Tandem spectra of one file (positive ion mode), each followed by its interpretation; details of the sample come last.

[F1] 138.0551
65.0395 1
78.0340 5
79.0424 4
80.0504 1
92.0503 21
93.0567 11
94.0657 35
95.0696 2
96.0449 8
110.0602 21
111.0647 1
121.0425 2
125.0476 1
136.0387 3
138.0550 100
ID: Ion formula C7H8NO2+; adduct and structure open. Likely class: Pyridines and derivatives. RT = 0.3 min.
Peak assignments: m/z 138.0550 C7H8NO2+ precursor; m/z 110.0602 C6H8NO+ (loss of CO); m/z 96.0449 C5H6NO+ (loss of C2H2O); m/z 94.0657 C6H8N+ (loss of CO2); m/z 93.0567 C6H7N+•; m/z 92.0503 C6H6N+ (loss of CH2O2); m/z 79.0424 C5H5N+•; m/z 78.0340 C5H4N+ (loss of C2H4O2)

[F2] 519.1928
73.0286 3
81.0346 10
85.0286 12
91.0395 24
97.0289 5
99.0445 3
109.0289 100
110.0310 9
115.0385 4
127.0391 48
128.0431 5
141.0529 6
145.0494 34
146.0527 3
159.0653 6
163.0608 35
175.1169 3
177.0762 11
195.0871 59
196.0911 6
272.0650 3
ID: Ion formula C19H35O16+; adduct and structure open. Likely class: Organooxygen compounds. RT = 0.3 min.
Peak assignments: m/z 195.0871 C7H15O6+; m/z 177.0762 C7H13O5+; m/z 163.0608 C6H11O5+; m/z 159.0653 C7H11O4+; m/z 145.0494 C6H9O4+; m/z 127.0391 C6H7O3+; m/z 109.0289 C6H5O2+; m/z 97.0289 C5H5O2+; m/z 91.0395 C3H7O3+; m/z 85.0286 C4H5O2+; m/z 81.0346 C5H5O+

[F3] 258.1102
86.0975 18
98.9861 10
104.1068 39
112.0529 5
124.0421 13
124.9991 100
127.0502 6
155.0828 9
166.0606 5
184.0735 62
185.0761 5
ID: Putatively Glycero-3-phosphocholine (C8H20NO6P, [M+H]+): C[N+](C)(C)CCOP(=O)([O-])OCC(O)CO. Belongs to Lipids and lipid-like molecules > Glycerophospholipids. RT = 0.4 min.
Peak assignments: m/z 184.0735 C5H15NO4P+ phosphocholine head group; m/z 124.9991 C2H6O4P+; m/z 104.1068 C5H14NO+ choline; m/z 86.0975 C5H12N+

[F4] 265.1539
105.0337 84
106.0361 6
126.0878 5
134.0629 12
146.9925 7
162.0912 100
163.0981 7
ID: Likely formula C14H20N2O3 ([M+H]+, ion C14H21N2O3+). Likely class: Benzene and substituted derivatives. RT = 1.2 min.
Peak assignments: m/z 162.0912 C10H12NO+; m/z 105.0337 C7H5O+

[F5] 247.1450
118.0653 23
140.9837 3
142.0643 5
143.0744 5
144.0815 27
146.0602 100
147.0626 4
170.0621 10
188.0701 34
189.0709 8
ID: Ion formula C14H19N2O2+; adduct and structure open. Likely class: Carboxylic acids and derivatives. RT = 1.2 min.
Peak assignments: m/z 188.0701 C11H10NO2+ (loss of C3H9N); m/z 146.0602 C9H8NO+; m/z 144.0815 C10H10N+; m/z 118.0653 C8H8N+

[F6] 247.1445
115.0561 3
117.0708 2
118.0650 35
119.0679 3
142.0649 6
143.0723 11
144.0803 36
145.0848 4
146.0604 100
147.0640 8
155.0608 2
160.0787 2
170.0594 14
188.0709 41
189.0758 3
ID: Ion formula C14H19N2O2+; adduct and structure open. Likely class: Carboxylic acids and derivatives. RT = 1.2 min.
Peak assignments: m/z 188.0709 C11H10NO2+ (loss of C3H9N); m/z 170.0594 C11H8NO+ (loss of C3H11NO); m/z 146.0604 C9H8NO+; m/z 144.0803 C10H10N+; m/z 143.0723 C10H9N+•; m/z 142.0649 C10H8N+; m/z 118.0650 C8H8N+

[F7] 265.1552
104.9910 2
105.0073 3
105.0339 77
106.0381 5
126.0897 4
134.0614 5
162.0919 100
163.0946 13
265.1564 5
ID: Likely formula C14H20N2O3 ([M+H]+, ion C14H21N2O3+). Likely class: Benzene and substituted derivatives. RT = 1.2 min.
Peak assignments: m/z 265.1564 C14H21N2O3+ precursor; m/z 162.0919 C10H12NO+; m/z 105.0339 C7H5O+

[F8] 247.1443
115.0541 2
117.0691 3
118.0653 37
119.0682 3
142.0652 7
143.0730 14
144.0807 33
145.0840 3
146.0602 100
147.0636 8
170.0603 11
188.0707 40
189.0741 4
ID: Ion formula C14H19N2O2+; adduct and structure open. Likely class: Carboxylic acids and derivatives. RT = 1.3 min.
Peak assignments: m/z 188.0707 C11H10NO2+ (loss of C3H9N); m/z 170.0603 C11H8NO+ (loss of C3H11NO); m/z 146.0602 C9H8NO+; m/z 144.0807 C10H10N+; m/z 143.0730 C10H9N+•; m/z 142.0652 C10H8N+; m/z 118.0653 C8H8N+

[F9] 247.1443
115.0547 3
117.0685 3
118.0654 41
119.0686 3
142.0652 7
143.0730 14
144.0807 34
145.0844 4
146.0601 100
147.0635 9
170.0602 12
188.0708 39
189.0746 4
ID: Ion formula C14H19N2O2+; adduct and structure open. Likely class: Carboxylic acids and derivatives. RT = 1.4 min.
Peak assignments: m/z 188.0708 C11H10NO2+ (loss of C3H9N); m/z 170.0602 C11H8NO+ (loss of C3H11NO); m/z 146.0601 C9H8NO+; m/z 144.0807 C10H10N+; m/z 143.0730 C10H9N+•; m/z 142.0652 C10H8N+; m/z 118.0654 C8H8N+

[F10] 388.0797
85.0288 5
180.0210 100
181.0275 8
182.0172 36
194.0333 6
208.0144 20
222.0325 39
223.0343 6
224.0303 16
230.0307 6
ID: Likely formula C16H18ClNO8 ([M+H]+, ion C16H19ClNO8+). RT = 3.1 min.
Peak assignments: m/z 230.0307 C8H8NO7+; m/z 222.0325 C11H9ClNO2+; m/z 181.0275 C6H10ClO4+; m/z 180.0210 C9H7ClNO+; m/z 85.0288 C4H5O2+

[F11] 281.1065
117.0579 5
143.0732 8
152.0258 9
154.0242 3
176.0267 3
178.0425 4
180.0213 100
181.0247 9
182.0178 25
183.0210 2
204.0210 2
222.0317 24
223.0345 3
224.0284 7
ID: Ion formula C14H18ClN2O2+; adduct and structure open. Likely class: Carboxylic acids and derivatives. RT = 3.5 min.
Peak assignments: m/z 222.0317 C11H9ClNO2+ (loss of C3H9N); m/z 180.0213 C9H7ClNO+; m/z 178.0425 C10H9ClN+; m/z 152.0258 C8H7ClN+

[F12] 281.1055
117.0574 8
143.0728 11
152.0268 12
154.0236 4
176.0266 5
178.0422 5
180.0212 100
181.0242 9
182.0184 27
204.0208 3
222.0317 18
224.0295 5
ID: Ion formula C14H18ClN2O2+; adduct and structure open. Likely class: Carboxylic acids and derivatives. RT = 3.5 min.
Peak assignments: m/z 222.0317 C11H9ClNO2+ (loss of C3H9N); m/z 180.0212 C9H7ClNO+; m/z 178.0422 C10H9ClN+; m/z 176.0266 C10H7ClN+; m/z 152.0268 C8H7ClN+; m/z 143.0728 C10H9N+•

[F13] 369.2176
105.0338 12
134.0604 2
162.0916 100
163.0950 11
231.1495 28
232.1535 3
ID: Likely formula C22H28N2O3 ([M+H]+, ion C22H29N2O3+). RT = 3.5 min.
Peak assignments: m/z 231.1495 C14H19N2O+; m/z 162.0916 C10H12NO+; m/z 105.0338 C7H5O+

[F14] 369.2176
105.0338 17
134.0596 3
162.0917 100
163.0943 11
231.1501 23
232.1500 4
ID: Likely formula C22H28N2O3 ([M+H]+, ion C22H29N2O3+). RT = 3.6 min.
Peak assignments: m/z 231.1501 C14H19N2O+; m/z 162.0917 C10H12NO+; m/z 105.0338 C7H5O+

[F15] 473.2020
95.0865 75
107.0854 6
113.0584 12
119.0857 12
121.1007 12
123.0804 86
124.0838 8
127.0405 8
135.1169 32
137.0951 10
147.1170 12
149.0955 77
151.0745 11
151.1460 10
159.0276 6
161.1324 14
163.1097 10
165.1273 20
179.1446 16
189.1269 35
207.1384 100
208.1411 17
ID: Ion formula C22H33O11+; adduct and structure open. RT = 3.7 min.
Peak assignments: m/z 207.1384 C13H19O2+; m/z 189.1269 C13H17O+; m/z 165.1273 C11H17O+; m/z 161.1324 C12H17+; m/z 149.0955 C10H13O+; m/z 147.1170 C11H15+; m/z 135.1169 C10H15+; m/z 123.0804 C8H11O+; m/z 121.1007 C9H13+; m/z 119.0857 C9H11+; m/z 107.0854 C8H11+; m/z 95.0865 C7H11+

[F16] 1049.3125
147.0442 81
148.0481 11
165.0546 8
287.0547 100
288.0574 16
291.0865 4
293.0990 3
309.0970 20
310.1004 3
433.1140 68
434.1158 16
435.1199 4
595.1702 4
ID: Likely formula C48H56O26 ([M+H]+, ion C48H57O26+). Likely class: Flavonoids. RT = 3.8 min.
Peak assignments: m/z 433.1140 C21H21O10+; m/z 309.0970 C15H17O7+; m/z 291.0865 C15H15O6+; m/z 287.0547 C15H11O6+; m/z 165.0546 C9H9O3+; m/z 147.0442 C9H7O2+

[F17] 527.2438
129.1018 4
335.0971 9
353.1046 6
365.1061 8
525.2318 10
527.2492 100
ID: Unassigned. RT = 3.9 min

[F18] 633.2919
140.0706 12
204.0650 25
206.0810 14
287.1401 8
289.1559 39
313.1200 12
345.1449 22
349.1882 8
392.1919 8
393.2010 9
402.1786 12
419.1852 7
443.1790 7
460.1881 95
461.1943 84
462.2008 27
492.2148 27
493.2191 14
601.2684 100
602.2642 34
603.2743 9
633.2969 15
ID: Likely formula C34H40N4O8 ([M+H]+, ion C34H41N4O8+). Likely class: Tetrapyrroles and derivatives. RT = 5.0 min.
Candidates for C34H40N4O8 [M+H]+, with the chance of each: 0.43 C=CC1=C(C)C(Cc2[nH]c(C3c4[nH]c(CC5NC(=O)C(C)=C5CCO)c(C)c4C(=O)C3C(=O)OC)c(CCC(=O)O)c2C)NC1=O; 0.57 none of these
Peak assignments: m/z 633.2969 C34H41N4O8+ precursor; m/z 601.2684 C33H37N4O7+ (loss of CH4O); m/z 492.2148 C27H30N3O6+; m/z 462.2008 C23H30N2O8+•; m/z 461.1943 C26H27N3O5+•; m/z 460.1881 C26H26N3O5+; m/z 419.1852 C26H27O5+; m/z 402.1786 C21H26N2O6+•; m/z 349.1882 C17H25N4O4+; m/z 345.1449 C18H21N2O5+; m/z 289.1559 C16H21N2O3+; m/z 287.1401 C16H19N2O3+; m/z 206.0810 C11H12NO3+; m/z 204.0650 C11H10NO3+; m/z 140.0706 C7H10NO2+

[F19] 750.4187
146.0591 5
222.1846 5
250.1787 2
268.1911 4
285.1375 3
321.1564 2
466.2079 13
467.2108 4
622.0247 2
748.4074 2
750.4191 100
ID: Not annotated. RT = 5.1 min

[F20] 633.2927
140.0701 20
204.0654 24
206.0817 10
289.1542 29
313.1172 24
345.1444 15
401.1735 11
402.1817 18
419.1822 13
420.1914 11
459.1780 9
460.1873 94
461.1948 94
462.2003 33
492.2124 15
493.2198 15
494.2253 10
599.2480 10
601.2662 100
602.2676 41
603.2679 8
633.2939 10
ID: Likely formula C34H40N4O8 ([M+H]+, ion C34H41N4O8+). Likely class: Tetrapyrroles and derivatives. RT = 5.2 min.
Candidates for C34H40N4O8 [M+H]+, with the chance of each: 0.43 C=CC1=C(C)C(Cc2[nH]c(C3c4[nH]c(CC5NC(=O)C(C)=C5CCO)c(C)c4C(=O)C3C(=O)OC)c(CCC(=O)O)c2C)NC1=O; 0.57 none of these
Peak assignments: m/z 633.2939 C34H41N4O8+ precursor; m/z 601.2662 C33H37N4O7+ (loss of CH4O); m/z 493.2198 C27H31N3O6+•; m/z 492.2124 C27H30N3O6+; m/z 461.1948 C26H27N3O5+•; m/z 460.1873 C26H26N3O5+; m/z 459.1780 C23H27N2O8+; m/z 420.1914 C24H26N3O4+; m/z 419.1822 C21H27N2O7+; m/z 402.1817 C24H24N3O3+; m/z 401.1735 C24H23N3O3+•; m/z 345.1444 C18H21N2O5+; m/z 313.1172 C14H19NO7+•; m/z 289.1542 C16H21N2O3+; m/z 206.0817 C11H12NO3+; m/z 204.0654 C11H10NO3+; m/z 140.0701 C7H10NO2+

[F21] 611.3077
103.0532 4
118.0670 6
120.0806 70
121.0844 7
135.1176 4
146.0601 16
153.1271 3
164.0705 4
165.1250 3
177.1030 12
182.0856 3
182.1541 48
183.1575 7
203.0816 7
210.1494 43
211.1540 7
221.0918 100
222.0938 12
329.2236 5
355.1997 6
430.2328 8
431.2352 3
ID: Unassigned. RT = 5.3 min

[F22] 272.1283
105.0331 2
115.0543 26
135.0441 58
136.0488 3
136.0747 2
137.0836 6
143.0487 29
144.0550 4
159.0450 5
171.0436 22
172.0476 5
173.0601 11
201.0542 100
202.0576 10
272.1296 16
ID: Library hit: Piperyline; C16H17NO3; [M+H]+; O=C(C=CC=Cc1ccc2c(c1)OCO2)N1CCCC1. (Organoheterocyclic compounds / Benzodioxoles). RT = 5.6 min.
Peak assignments: m/z 272.1296 C16H18NO3+ precursor; m/z 201.0542 C12H9O3+ from *C(=O)C=CC=Cc1ccc2c(c1)OCO2; m/z 173.0601 C11H9O2+ from *C=CC=Cc1ccc2c(c1)OCO2; m/z 171.0436 C11H7O2+; m/z 159.0450 C10H7O2+; m/z 143.0487 C10H7O+; m/z 135.0441 C8H7O2+; m/z 115.0543 C9H7+; m/z 105.0331 C7H5O+

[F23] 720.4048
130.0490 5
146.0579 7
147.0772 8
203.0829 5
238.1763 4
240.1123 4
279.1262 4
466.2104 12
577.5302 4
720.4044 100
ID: Unassigned. RT = 5.8 min

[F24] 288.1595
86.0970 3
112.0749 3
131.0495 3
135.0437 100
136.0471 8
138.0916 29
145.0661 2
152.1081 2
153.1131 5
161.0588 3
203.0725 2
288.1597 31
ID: [M+H]+ of Piperanine (C17H21NO3); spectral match. O=C(C=CCCc1ccc2c(c1)OCO2)N1CCCCC1. Belongs to Organoheterocyclic compounds > Benzodioxoles. RT = 6.0 min.
Peak assignments: m/z 288.1597 C17H22NO3+ precursor; m/z 152.1081 C9H14NO+ from *CC=CC(=O)N1CCCCC1; m/z 138.0916 C8H12NO+ from *C=CC(=O)N1CCCCC1; m/z 135.0437 C8H7O2+ methylenedioxybenzyl or methoxybenzoyl; m/z 131.0495 C9H7O+

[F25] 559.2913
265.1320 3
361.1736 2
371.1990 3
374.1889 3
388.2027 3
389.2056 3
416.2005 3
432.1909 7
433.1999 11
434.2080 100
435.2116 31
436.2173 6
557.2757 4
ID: No annotation. RT = 6.0 min

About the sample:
Source given for the study: food metagenome
Acquired on: maXis
Setting: solid material, frozen
Food category: food_source_plant
Method: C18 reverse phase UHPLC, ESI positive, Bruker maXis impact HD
Material: Lentils_dry_cooked_NS_as_to_fat_added_in_cooking
Extract: ethanol-water (19:1)
Dataset: GFOP - Food - Beverage - Data set 1
Repository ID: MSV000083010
